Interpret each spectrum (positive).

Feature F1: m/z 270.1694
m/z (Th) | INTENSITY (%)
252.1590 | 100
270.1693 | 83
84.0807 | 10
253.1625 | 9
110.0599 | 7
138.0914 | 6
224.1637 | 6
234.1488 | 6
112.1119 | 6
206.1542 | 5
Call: Ion formula C14H24NO4+; adduct and structure open. Elutes at 3.1 min.
Assigned peaks: 84.0807 C5H10N+ | 110.0599 C6H8NO+ | 112.1119 C7H14N+ | 138.0914 C8H12NO+ | 206.1542 C13H20NO+ | 224.1637 C13H22NO2+ | 234.1488 C14H20NO2+ | 252.1590 C14H22NO3+ | 270.1693 precursor
Ranked candidates for C14H23NO4 [M+H]+: 14% O=C(O)CCCCCCCC(=O)C=CC=NCCO | 3% CCCCCCCC(O)=C1C(=O)C(CCO)N=C1O (in silico) | 83% other

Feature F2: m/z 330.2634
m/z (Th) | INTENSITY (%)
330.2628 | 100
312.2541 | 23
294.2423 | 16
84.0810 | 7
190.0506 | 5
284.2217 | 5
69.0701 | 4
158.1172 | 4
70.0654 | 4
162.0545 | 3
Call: Ion formula C18H36NO4+; adduct and structure open. Elutes at 3.1 min.
Assigned peaks: 69.0701 C5H9+ | 70.0654 C4H8N+ | 84.0810 C5H10N+ | 158.1172 C8H16NO2+ | 284.2217 C16H30NO3+ | 294.2423 C18H32NO2+ | 312.2541 C18H34NO3+ | 330.2628 precursor

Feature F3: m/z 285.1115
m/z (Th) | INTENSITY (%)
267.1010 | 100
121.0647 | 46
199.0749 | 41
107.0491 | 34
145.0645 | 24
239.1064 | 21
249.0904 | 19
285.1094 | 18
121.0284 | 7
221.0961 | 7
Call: Ion C17H17O4+, likely [M+H]+ of C17H16O4; structure open. Elutes at 3.1 min.
Assigned peaks: 107.0491 C7H7O+ | 121.0284 C7H5O2+ | 121.0647 C8H9O+ | 145.0645 C10H9O+ | 199.0749 C13H11O2+ | 221.0961 C16H13O+ | 239.1064 C16H15O2+ | 249.0904 C17H13O2+ | 267.1010 C17H15O3+ | 285.1094 precursor

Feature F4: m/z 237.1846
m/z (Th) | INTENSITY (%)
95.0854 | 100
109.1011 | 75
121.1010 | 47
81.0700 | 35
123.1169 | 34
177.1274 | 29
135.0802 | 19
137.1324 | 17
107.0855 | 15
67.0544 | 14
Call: Ion C15H25O2+, likely [M+H]+ of C15H24O2; structure open. Elutes at 3.1 min.
Assigned peaks: 67.0544 C5H7+ | 81.0700 C6H9+ | 95.0854 C7H11+ | 107.0855 C8H11+ | 109.1011 C8H13+ | 121.1010 C9H13+ | 123.1169 C9H15+ | 135.0802 C9H11O+ | 137.1324 C10H17+ | 177.1274 C12H17O+

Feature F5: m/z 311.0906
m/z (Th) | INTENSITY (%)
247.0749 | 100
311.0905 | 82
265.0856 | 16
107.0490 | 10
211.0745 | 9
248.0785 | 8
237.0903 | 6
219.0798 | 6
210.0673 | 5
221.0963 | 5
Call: Ion formula C18H15O5+; adduct and structure open. Elutes at 3.2 min.
Assigned peaks: 107.0490 C7H7O+ | 211.0745 C14H11O2+ | 219.0798 C16H11O+ | 221.0963 C16H13O+ | 237.0903 C16H13O2+ | 247.0749 C17H11O2+ | 265.0856 C17H13O3+ | 311.0905 precursor

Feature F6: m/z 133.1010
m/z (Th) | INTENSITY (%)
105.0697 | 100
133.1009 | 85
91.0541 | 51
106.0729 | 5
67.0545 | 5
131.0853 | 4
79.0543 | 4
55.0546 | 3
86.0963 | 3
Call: Ion formula C10H13+; adduct and structure open. Elutes at 3.2 min.
Assigned peaks: 67.0545 C5H7+ | 79.0543 C6H7+ | 91.0541 C7H7+ | 105.0697 C8H9+ | 133.1009 precursor

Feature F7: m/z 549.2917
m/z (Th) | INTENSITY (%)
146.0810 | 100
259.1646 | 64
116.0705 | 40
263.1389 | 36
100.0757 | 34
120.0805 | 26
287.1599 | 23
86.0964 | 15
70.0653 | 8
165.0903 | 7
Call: Ion formula C27H41N4O8+; adduct and structure open. Class: Carboxylic acids and derivatives. Elutes at 3.2 min.
Assigned peaks: 70.0653 C4H8N+ | 86.0964 C5H12N+ | 100.0757 C5H10NO+ | 116.0705 C5H10NO2+ | 120.0805 C8H10N+ | 146.0810 C6H12NO3+ | 165.0903 C10H13O2+ | 259.1646 C12H23N2O4+ | 263.1389 C14H19N2O3+ | 287.1599 C13H23N2O5+

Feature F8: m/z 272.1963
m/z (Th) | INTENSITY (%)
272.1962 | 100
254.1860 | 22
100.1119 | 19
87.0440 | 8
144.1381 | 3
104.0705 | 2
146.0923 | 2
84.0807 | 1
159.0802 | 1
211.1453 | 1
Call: Tentative composition C13H26N3O3+. Elutes at 3.2 min.
Assigned peaks: 84.0807 C5H10N+ | 87.0440 C4H7O2+ | 100.1119 C6H14N+ | 104.0705 C4H10NO2+ | 144.1381 C8H18NO+ | 146.0923 C5H12N3O2+ | 254.1860 C13H24N3O2+ | 272.1962 precursor

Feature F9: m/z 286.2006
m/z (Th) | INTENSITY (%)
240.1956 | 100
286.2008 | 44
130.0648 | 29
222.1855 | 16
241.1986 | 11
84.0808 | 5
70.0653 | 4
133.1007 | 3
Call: Ion formula C15H28NO4+; adduct and structure open. Class: Carboxylic acids and derivatives. Elutes at 3.2 min.
Assigned peaks: 84.0808 C5H10N+ | 130.0648 C9H8N+ | 222.1855 C14H24NO+ | 240.1956 C14H26NO2+ | 286.2008 precursor

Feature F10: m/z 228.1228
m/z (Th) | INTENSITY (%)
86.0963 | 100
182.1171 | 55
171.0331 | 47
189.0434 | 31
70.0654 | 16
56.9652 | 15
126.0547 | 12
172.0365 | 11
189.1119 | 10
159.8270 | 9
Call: Ion formula C11H18NO4+; adduct and structure open. Class: Carboxylic acids and derivatives. Elutes at 3.2 min.
Assigned peaks: 70.0654 C4H8N+ | 86.0963 C5H12N+ | 126.0547 C6H8NO2+ | 182.1171 C10H16NO2+ | 189.1119 C9H17O4+

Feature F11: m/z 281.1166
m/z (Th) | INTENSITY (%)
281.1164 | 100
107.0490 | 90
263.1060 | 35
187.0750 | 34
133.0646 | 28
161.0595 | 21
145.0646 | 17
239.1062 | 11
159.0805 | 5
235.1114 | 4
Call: Ion formula C18H17O3+; adduct and structure open. Elutes at 3.3 min.
Assigned peaks: 107.0490 C7H7O+ | 133.0646 C9H9O+ | 145.0646 C10H9O+ | 159.0805 C11H11O+ | 161.0595 C10H9O2+ | 187.0750 C12H11O2+ | 235.1114 C17H15O+ | 239.1062 C16H15O2+ | 263.1060 C18H15O2+ | 281.1164 precursor

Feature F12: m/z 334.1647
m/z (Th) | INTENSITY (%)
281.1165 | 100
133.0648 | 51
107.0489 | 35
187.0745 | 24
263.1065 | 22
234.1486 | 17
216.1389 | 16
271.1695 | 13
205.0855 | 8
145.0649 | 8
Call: Ion C18H24NO5+, likely [M+NH4]+ of C18H20O5; structure open. Elutes at 3.3 min.
Assigned peaks: 107.0489 C7H7O+ | 133.0648 C9H9O+ | 145.0649 C10H9O+ | 187.0745 C12H11O2+ | 205.0855 C12H13O3+ | 216.1389 C14H18NO+ | 234.1486 C14H20NO2+ | 263.1065 C18H15O2+ | 281.1165 C18H17O3+
Ranked candidates for C18H20O5 [M+NH4]+: 17% O=C(O)C(Cc1cccc(O)c1)C(CO)Cc1cccc(O)c1 (in silico) | 83% other

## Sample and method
Sample origin: Mus musculus
MS platform: Q Exactive
Study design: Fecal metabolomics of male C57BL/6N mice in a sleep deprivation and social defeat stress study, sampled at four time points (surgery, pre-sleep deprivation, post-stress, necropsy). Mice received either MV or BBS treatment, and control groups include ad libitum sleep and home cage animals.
Sample: material: stool; strain: C57BL/6N; sleep: sleep deprivation; treatment: BBS (control); extract: methanol-water (1:1); latitude and longitude as deposited: 42.06 N, 87.67 W; time: pre sleep deprivation; method: C18 reverse phase, positive mode, Q Exactive
Project: ONR Primary - Stool
